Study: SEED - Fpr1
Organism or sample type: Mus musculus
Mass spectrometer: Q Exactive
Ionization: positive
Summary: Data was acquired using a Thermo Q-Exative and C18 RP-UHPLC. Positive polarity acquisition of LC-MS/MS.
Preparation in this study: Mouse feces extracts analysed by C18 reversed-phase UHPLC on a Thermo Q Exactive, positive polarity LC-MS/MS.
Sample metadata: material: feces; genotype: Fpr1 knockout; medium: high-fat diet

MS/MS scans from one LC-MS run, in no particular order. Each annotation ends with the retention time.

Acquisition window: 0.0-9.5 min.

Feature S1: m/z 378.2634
(269.1895, 999) [C19H25O+ loss of C3H11NO3];
(315.1951, 704) [C20H27O3+ loss of C2H9NO];
(251.1792, 359) [C19H23+ loss of C3H13NO4];
(195.1165, 106) [C15H15+ loss of C7H21NO4];
(297.1842, 103) [C20H25O2+ loss of C2H11NO2];
(316.1981, 100);
(270.1931, 98);
(337.1776, 65);
(175.1117, 52) [C12H15O+];
(95.0854, 47) [C7H11+]
Feature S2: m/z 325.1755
(126.0914, 999) [C7H12NO+ loss of C9H13NO4];
(83.0856, 261) [C6H11+];
(55.0547, 114) [C4H7+];
(182.0812, 97) [C9H12NO3+ loss of C7H13NO2];
(165.0547, 78) [C9H9O3+ loss of C7H16N2O2];
(200.0916, 59) [C9H14NO4+ loss of C7H11NO];
(136.0757, 58) [C8H10NO+ loss of C8H15NO4];
(183.0654, 50) [C9H11O4+ loss of C7H14N2O];
(164.0706, 44) [C9H10NO2+ loss of C7H15NO3]
Feature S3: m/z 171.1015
(97.1012, 999) [C7H13+ loss of C2H2O3];
(55.0547, 939) [C4H7+ loss of C5H8O3];
(148.9771, 899);
(83.0856, 694) [C6H11+ loss of C3H4O3];
(130.9665, 470);
(89.0710, 448);
(88.9526, 413);
(125.0962, 343) [C8H13O+ loss of CH2O2];
(87.0441, 323) [C4H7O2+ loss of C5H8O];
(72.0446, 284);
(107.0856, 243) [C8H11+ loss of CH2O2 + H2O];
(125.9611, 224);
(79.0544, 205) [C6H7+ loss of C3H8O3];
(81.0700, 200) [C6H9+ loss of C3H6O3];
(107.9506, 168);
(67.0546, 163) [C5H7+ loss of C4H8O3];
(69.0702, 148) [C5H9+ loss of C4H6O3];
(89.9400, 124);
(148.0178, 110);
(106.9631, 107);
(69.0337, 93) [C4H5O+ loss of C5H10O2];
(130.0078, 91);
(97.0077, 88);
(55.0183, 88) [C3H3O+ loss of C6H12O2];
(93.0698, 79) [C7H9+ loss of C2H6O3];
(120.0234, 65);
(83.0493, 51) [C5H7O+ loss of C4H8O2]
Feature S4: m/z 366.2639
(366.2647, 999) [precursor];
(289.1791, 435) [C18H25O3+ loss of C3H11NO];
(243.1745, 173);
(348.2537, 166) [C21H34NO3+ loss of H2O];
(330.2427, 120) [C21H32NO2+ loss of 2 H2O];
(225.1638, 119);
(312.2310, 119) [C21H30NO+ loss of 3 H2O];
(349.2018, 84);
(244.1909, 78) [C13H26NO3+ loss of C8H10O];
(91.0543, 72) [C7H7+];
(95.0857, 66) [C7H11+];
(105.0701, 56) [C8H9+];
(285.1843, 46) [C19H25O2+ loss of C2H11NO2];
(260.2011, 36) [C17H26NO+ loss of C4H10O3];
(331.1896, 32);
(271.1698, 21) [C18H23O2+ loss of C3H13NO2];
(82.0653, 18) [C5H8N+];
(145.1015, 18) [C11H13+];
(119.0856, 18) [C9H11+]
Feature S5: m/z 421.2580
(385.2381, 999) [C24H33O4+ loss of 2 H2O];
(367.2253, 563) [C24H31O3+ loss of 3 H2O];
(349.2164, 401) [C24H29O2+ loss of H8O4];
(321.2209, 342) [C23H29O+ loss of CH8O5];
(197.1329, 317) [C15H17+];
(403.2487, 228) [C24H35O5+ loss of H2O];
(303.2101, 202) [C23H27+ loss of CH10O6];
(331.2051, 180) [C24H27O+ loss of H10O5];
(421.2565, 175) [precursor];
(95.0854, 161) [C7H11+];
(339.2304, 151) [C23H31O2+ loss of CH6O4];
(245.1528, 97) [C16H21O2+ loss of C8H16O4];
(375.1154, 95);
(107.0856, 91) [C8H11+];
(109.1011, 90) [C8H13+];
(386.2427, 82);
(119.0851, 77) [C9H11+];
(404.2515, 70);
(81.0699, 69) [C6H9+];
(387.2523, 69);
(199.1480, 68) [C15H19+];
(195.1164, 66) [C15H15+];
(223.1468, 66);
(209.1330, 60) [C16H17+];
(137.0955, 60) [C9H13O+];
(369.2427, 57);
(99.0806, 55) [C6H11O+];
(83.0854, 55) [C6H11+]
Feature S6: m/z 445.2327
(285.1844, 999) [C19H25O2+ loss of C5H8N2O4];
(133.0607, 583) [C4H9N2O3+];
(400.2118, 492) [C23H30NO5+ loss of CH3NO];
(87.0552, 238) [C3H7N2O+];
(88.0394, 223) [C3H6NO2+];
(340.1897, 212) [C21H26NO3+ loss of C3H7NO3];
(131.0857, 165) [C10H11+];
(133.1011, 155) [C10H13+];
(239.1793, 139) [C18H23+];
(300.1225, 133) [C17H18NO4+ loss of C7H15NO2];
(399.2283, 124) [C23H31N2O4+ loss of CH2O2];
(428.2054, 114) [C24H30NO6+ loss of NH3];
(286.1884, 95);
(382.2023, 79) [C23H28NO4+ loss of CH5NO2];
(157.1014, 52) [C12H13+];
(95.0853, 46) [C7H11+];
(317.1488, 42) [C17H21N2O4+ loss of C7H12O2]
Feature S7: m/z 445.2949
(427.2832, 999) [C27H39O4+ loss of H2O];
(95.0853, 485) [C7H11+];
(409.2735, 392) [C27H37O3+ loss of 2 H2O];
(382.2034, 379);
(155.0854, 368) [C12H11+];
(93.0700, 361) [C7H9+];
(428.2860, 344);
(145.1008, 220) [C11H13+];
(159.1168, 217) [C12H15+];
(119.0855, 205) [C9H11+];
(107.0854, 191) [C8H11+];
(183.1160, 186) [C14H15+];
(173.0965, 165) [C12H13O+];
(157.1011, 164) [C12H13+];
(209.1321, 162) [C16H17+];
(267.1746, 149) [C19H23O+ loss of C8H18O4];
(105.0698, 139) [C8H9+];
(133.1011, 137) [C10H13+];
(147.1163, 132) [C11H15+];
(185.1322, 129) [C14H17+];
(391.2634, 127) [C27H35O2+ loss of 3 H2O];
(121.1002, 126) [C9H13+];
(369.2432, 125) [C24H33O3+ loss of C3H8O2];
(223.1472, 121) [C17H19+];
(351.2264, 120);
(171.1173, 116) [C13H15+];
(211.1484, 115) [C16H19+];
(67.0546, 108) [C5H7+]
Feature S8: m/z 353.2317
(299.1994, 999) [C20H27O2+ loss of 3 H2O];
(317.2107, 631) [C20H29O3+ loss of 2 H2O];
(253.1945, 424) [C19H25+ loss of CH8O5];
(145.1010, 244) [C11H13+];
(159.1170, 240) [C12H15+ loss of C8H18O5];
(81.0700, 218) [C6H9+];
(281.1890, 200) [C20H25O+ loss of H8O4];
(95.0854, 188) [C7H11+];
(147.1165, 119) [C11H15+];
(121.1010, 108) [C9H13+];
(105.0698, 106) [C8H9+];
(211.1478, 104);
(171.1169, 99) [C13H15+ loss of C7H18O5];
(300.2035, 99);
(271.2050, 96) [C19H27O+ loss of CH6O4];
(133.1008, 96) [C10H13+];
(93.0698, 95) [C7H9+];
(119.0854, 88) [C9H11+];
(157.1010, 88) [C12H13+ loss of C8H20O5];
(107.0857, 86) [C8H11+];
(185.1330, 86) [C14H17+ loss of C6H16O5];
(131.0851, 78) [C10H11+];
(318.2137, 73);
(189.0904, 73) [C12H13O2+ loss of C8H20O3];
(191.1059, 72) [C12H15O2+ loss of C8H18O3];
(195.1161, 71);
(126.0913, 70);
(197.1336, 66)
Feature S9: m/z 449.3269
(395.2947, 999) [C27H39O2+ loss of 3 H2O];
(271.2056, 726) [C19H27O+ loss of C8H18O4];
(253.1949, 576);
(413.3043, 389) [C27H41O3+ loss of 2 H2O];
(255.2102, 370) [C19H27+ loss of C8H18O5];
(231.1747, 258) [C16H23O+];
(145.1011, 255) [C11H13+];
(107.0856, 253) [C8H11+];
(239.1801, 247);
(159.1171, 236) [C12H15+];
(185.1326, 232) [C14H17+];
(157.1011, 219) [C12H13+];
(131.0854, 216) [C10H11+];
(95.0853, 199) [C7H11+];
(81.0699, 195);
(121.1009, 194) [C9H13+];
(147.1168, 188) [C11H15+];
(213.1635, 181) [C16H21+];
(109.1013, 170) [C8H13+];
(396.2987, 169);
(171.1169, 157) [C13H15+];
(133.1013, 157) [C10H13+];
(211.1484, 156) [C16H19+];
(199.1483, 145) [C15H19+];
(173.1327, 130) [C13H17+];
(272.2086, 114);
(254.2002, 111);
(93.0699, 110)
Feature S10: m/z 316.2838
(298.2729, 999) [C18H36NO2+ loss of H2O];
(280.2629, 636) [C18H34NO+ loss of 2 H2O];
(316.2852, 574) [precursor];
(81.0699, 237) [C6H9+];
(271.2043, 217);
(95.0854, 204) [C7H11+];
(253.1951, 192);
(83.0854, 171) [C6H11+];
(149.0596, 167);
(69.0702, 162) [C5H9+];
(269.1889, 159);
(109.1013, 146) [C8H13+];
(107.0856, 144) [C8H11+];
(270.1923, 88);
(133.1008, 85) [C10H13+ loss of C8H25NO3];
(60.0447, 81) [C2H6NO+];
(121.1011, 76) [C9H13+ loss of C9H25NO3];
(173.1327, 73) [C13H17+ loss of C5H21NO3];
(149.0956, 71) [C10H13O+ loss of C8H25NO2];
(93.0696, 68) [C7H9+];
(145.1015, 65) [C11H13+ loss of C7H25NO3];
(67.0545, 63) [C5H7+];
(275.1351, 63);
(147.1165, 62) [C11H15+ loss of C7H23NO3];
(135.1171, 55) [C10H15+ loss of C8H23NO3];
(119.0856, 52) [C9H11+ loss of C9H27NO3];
(243.2103, 52);
(299.2757, 50)
Feature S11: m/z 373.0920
(373.0928, 999) [precursor];
(207.0290, 774) [C10H7O5+ loss of C9H10O3];
(343.0803, 639) [C18H15O7+ loss of CH2O];
(148.0516, 537) [C9H8O2+•];
(209.0445, 488) [C10H9O5+ loss of C9H8O3];
(137.0600, 302) [C8H9O2+];
(219.1748, 265);
(149.0597, 262) [C9H9O2+];
(156.0768, 120);
(161.0236, 109) [C9H5O3+];
(123.0436, 89) [C7H7O2+];
(135.0440, 89) [C8H7O2+];
(232.0938, 87);
(354.2548, 76);
(179.0338, 76) [C9H7O4+ loss of C10H10O4];
(119.1501, 69);
(159.0814, 68) [C11H11O+];
(87.0433, 66) [C4H7O2+];
(84.0813, 65);
(131.0857, 64) [C10H11+];
(81.0700, 62) [C6H9+];
(344.0837, 57);
(67.0545, 48) [C5H7+]
Feature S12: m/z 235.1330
(137.0597, 999) [C8H9O2+ loss of C6H10O];
(188.0781, 253);
(148.0460, 193);
(179.0722, 95);
(179.1068, 88) [C11H15O2+ loss of C3H4O];
(217.1587, 82);
(190.0932, 76);
(57.0703, 75) [C4H9+ loss of C10H10O3];
(81.0701, 65) [C6H9+ loss of C8H10O3]
Feature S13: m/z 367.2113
(289.1792, 999) [C18H25O3+ loss of C2H6O3];
(243.1745, 383) [C17H23O+ loss of C3H8O5];
(367.2099, 244) [precursor];
(349.2009, 244) [C20H29O5+ loss of H2O];
(225.1639, 192) [C17H21+ loss of C3H10O6];
(95.0854, 143) [C7H11+];
(244.1913, 130);
(348.2524, 127);
(290.1829, 111);
(285.1848, 93) [C19H25O2+ loss of CH6O4];
(303.1944, 88) [C19H27O3+ loss of CH2O2 + H2O];
(331.1896, 85) [C20H27O4+ loss of 2 H2O];
(81.0698, 80) [C6H9+];
(271.1692, 53) [C18H23O2+ loss of C2H8O4];
(245.1940, 50);
(267.1729, 49);
(105.0699, 44) [C8H9+];
(145.1010, 43) [C11H13+];
(147.1168, 43) [C11H15+]
Feature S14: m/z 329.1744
(283.1687, 999) [C19H23O2+ loss of CH2O2];
(237.1636, 467) [C18H21+ loss of C2H4O4];
(227.1064, 171) [C15H15O2+ loss of C5H10O2];
(284.1735, 89);
(189.0915, 83) [C12H13O2+ loss of C8H12O2];
(81.0700, 63) [C6H9+];
(95.0855, 55) [C7H11+];
(238.1671, 53);
(181.1014, 52) [C14H13+ loss of C6H12O4];
(329.1745, 49) [precursor];
(112.0504, 45)
Feature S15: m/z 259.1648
(223.1441, 999) [C12H19N2O2+ loss of 2 H2O];
(241.1544, 500) [C12H21N2O3+ loss of H2O];
(86.0965, 389) [C5H12N+ loss of C7H11NO4];
(154.1221, 325) [C9H16NO+ loss of C3H7NO3];
(146.1173, 176) [C7H16NO2+ loss of C5H7NO2];
(180.1384, 132) [C11H18NO+ loss of CH5NO3];
(189.0911, 63);
(259.1656, 52) [precursor];
(224.1474, 48);
(69.0702, 47) [C5H9+ loss of C7H14N2O4];
(161.0963, 45) [C11H13O+ loss of CH10N2O3];
(119.0855, 42) [C9H11+ loss of C3H12N2O4];
(137.0954, 41) [C9H13O+ loss of C3H10N2O3];
(113.9635, 41);
(198.1489, 40) [C11H20NO2+ loss of CH3NO2]
Feature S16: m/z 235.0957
(141.0545, 999) [C7H9O3+ loss of C6H6O];
(95.0491, 291) [C6H7O+ loss of C7H8O3];
(235.0962, 248) [precursor];
(129.0544, 204) [C6H9O3+ loss of C7H6O];
(107.0490, 153) [C7H7O+ loss of C6H8O3];
(173.1166, 148);
(180.0804, 140);
(123.0441, 133) [C7H7O2+ loss of C6H8O2];
(159.0650, 113) [C7H11O4+ loss of C6H4];
(67.0546, 85) [C5H7+ loss of C8H8O4];
(55.0184, 82) [C3H3O+ loss of C10H12O3];
(203.0829, 79);
(171.0752, 73);
(179.1065, 65) [C11H15O2+ loss of C2O2];
(56.9653, 65);
(57.0703, 63) [C4H9+ loss of C9H6O4];
(142.0585, 50)
Feature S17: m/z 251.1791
(251.1795, 999) [precursor];
(209.1326, 696) [C16H17+ loss of C3H6];
(167.0857, 205) [C13H11+ loss of C6H12];
(208.1247, 65);
(210.1363, 64);
(181.1010, 56) [C14H13+ loss of C5H10];
(231.1139, 42);
(193.1015, 29) [C15H13+ loss of C4H10]
Feature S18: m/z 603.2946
(133.0607, 999) [C4H9N2O3+];
(337.2526, 884);
(469.3054, 590);
(319.2412, 344);
(452.2785, 220);
(487.3162, 211);
(87.0554, 203) [C3H7N2O+];
(295.2040, 167) [C13H31N2O3S+];
(209.1328, 163) [C16H17+];
(470.3040, 81);
(227.1783, 72);
(140.0679, 71);
(115.0866, 61) [C5H11N2O+];
(227.1430, 58) [C16H19O+];
(338.2545, 58);
(243.1737, 55) [C17H23O+];
(81.0704, 53) [C6H9+];
(121.1007, 52) [C9H13+];
(505.3253, 51) [C28H45N2O6+ loss of H2O4S];
(172.0599, 49) [C7H10NO4+];
(133.1008, 48) [C10H13+];
(157.1019, 48) [C12H13+];
(319.3478, 43);
(124.0837, 40)

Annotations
S1 (378.2634): Composition C22H36NO4+; not identified further. Confidence 0.99. It comes off at 4.6 min.
S2 (325.1755): Best ion formula, uncertain: C16H25N2O5+. It comes off at 2.9 min.
S3 (171.1015): Composition C9H15O3+; not identified further. Likely class: Lactones. Confidence 1.00. It comes off at 3.2 min.
S4 (366.2639): C21H36NO4+; most likely C21H35NO4 as [M+H]+. No structure assigned. Confidence 0.81. It comes off at 3.2 min.
S5 (421.2580): C24H37O6+; most likely C24H36O6 as [M+H]+. No structure assigned. It comes off at 4.2 min.
S6 (445.2327): C24H33N2O6+; most likely C24H32N2O6 as [M+H]+. No structure assigned. It comes off at 4.4 min.
S7 (445.2949): Composition C27H41O5+; not identified further. It comes off at 4.2 min.
S8 (353.2317): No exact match. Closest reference: 3-alpha-7-beta-12-keto, CC(CCC(=O)O)C1CCC2C3C(O)CC4CC(O)CCC4(C)C3CC(=O)C12C ([M+H]+ 407.2792), shifted by -54.0470 (-C4H6). Formula C20H32O5, [M+H]+. Treat the relationship as a lead only. It comes off at 3.5 min.
S9 (449.3269): Level 3: related to the [M+H]+ ion of Latimerol, CC(CCCC(CO)CO)C1CCC2C3C(O)CC4CC(O)CCC4(C)C3CC(O)C12C, with -H4 (-4.0313 Da). Ion C27H45O5+, neutral C27H44O5. The link is tentative. It comes off at 4.0 min.
S10 (316.2838): Best ion formula, uncertain: C18H38NO3+. It comes off at 4.7 min.
S11 (373.0920): C19H17O8+; most likely C19H16O8 as [M+H]+. No structure assigned. It comes off at 3.5 min.
Chance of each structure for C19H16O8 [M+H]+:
  COc1c2c(cc3ccc(=O)oc13)OC(c1ccc(O)c(O)c1)C(CO)O2 (0.14)
  COc1cc2ccc(=O)oc2c2c1OC(c1ccc(O)c(O)c1)C(CO)O2 (in silico) (0.05)
  COc1cc2ccc(=O)oc2c2c1OC(CO)C(c1ccc(O)c(O)c1)O2 (in silico) (0.03)
  something else (0.78)
S12 (235.1330): Composition C14H19O3+; not identified further. It comes off at 4.1 min.
S13 (367.2113): Composition C20H31O6+; not identified further. Confidence 1.00. It comes off at 3.2 min.
S14 (329.1744): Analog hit: Gibberellin A12 | C=C1CC23CC1CCC2C1(C)CCCC(C)(C(=O)O)C1C3C(=O)O | [M+H]+ | delta -4.0313 | -H4. Ion C20H25O4+, neutral C20H24O4. Treat the relationship as a lead only. It comes off at 4.4 min.
S15 (259.1648): Composition C12H23N2O4+; not identified further. Confidence 0.99. It comes off at 3.1 min.
S16 (235.0957): C13H15O4+; most likely C13H14O4 as [M+H]+. No structure assigned. Confidence 0.95. It comes off at 3.0 min.
S17 (251.1791): Composition C19H23+; not identified further. It comes off at 4.1 min.
S18 (603.2946): C28H47N2O10S+; most likely C28H46N2O10S as [M+H]+. No structure assigned. Likely class: Steroids and steroid derivatives. It comes off at 3.9 min.
Chance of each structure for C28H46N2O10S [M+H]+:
  CC(CCC(=O)NC(CC(N)=O)C(=O)O)C1CCC2C3C(O)CC4CC(OS(=O)(=O)O)CCC4(C)C3CC(O)C12C (in silico) (0.12)
  CC(CCC(=O)NC(CC(N)=O)C(=O)O)C1CCC2C3C(OS(=O)(=O)O)CC4CC(O)CCC4(C)C3CC(O)C12C (in silico) (0.03)
  something else (0.85)
